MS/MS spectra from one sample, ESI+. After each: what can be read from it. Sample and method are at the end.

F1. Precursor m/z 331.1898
strong (>30%): 331.188 [precursor]
medium (5-30%): 91.054 [C7H7+] 93.070 [C7H9+] 95.085 [C7H11+] 105.070 [C8H9+] 111.044 [C6H7O2+] 119.085 [C9H11+] 229.122 [C15H17O2+ (C5H10O2 lost)] 285.184 [C19H25O2+ (CH2O2 lost)] 313.179 [C20H25O3+ (H2O lost)]
Identity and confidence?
Composition C20H27O4+; not identified further. Confidence 1.00. Retention 7.6 min.

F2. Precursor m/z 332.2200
strong (>30%): 296.200 [C20H26NO+ (2 H2O lost)]
medium (5-30%): 81.070 [C6H9+] 93.070 [C7H9+] 96.081 [C6H10N+] 105.070 [C8H9+] 119.085 [C9H11+] 131.085 [C10H11+] 145.101 157.101 [C12H13+ (C8H17NO3 lost)] 246.149 [C15H20NO2+ (C5H10O lost)]
What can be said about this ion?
Composition C20H30NO3+; not identified further. Confidence 1.00. Retention 7.6 min.

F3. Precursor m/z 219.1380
strong (>30%): 131.085 [C10H11+ (C4H8O2 lost)] 133.101 173.132 [C13H17+ (CH2O2 lost)] 175.075 [C11H11O2+ (C3H8 lost)] 201.127 [C14H17O+ (H2O lost)] 219.138 [precursor]
medium (5-30%): 119.085 [C9H11+ (C5H8O2 lost)] 145.101 159.117 [C12H15+ (C2H4O2 lost)] 160.052
Identity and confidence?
Composition C14H19O2+; not identified further. Confidence 1.00. Retention 7.6 min.
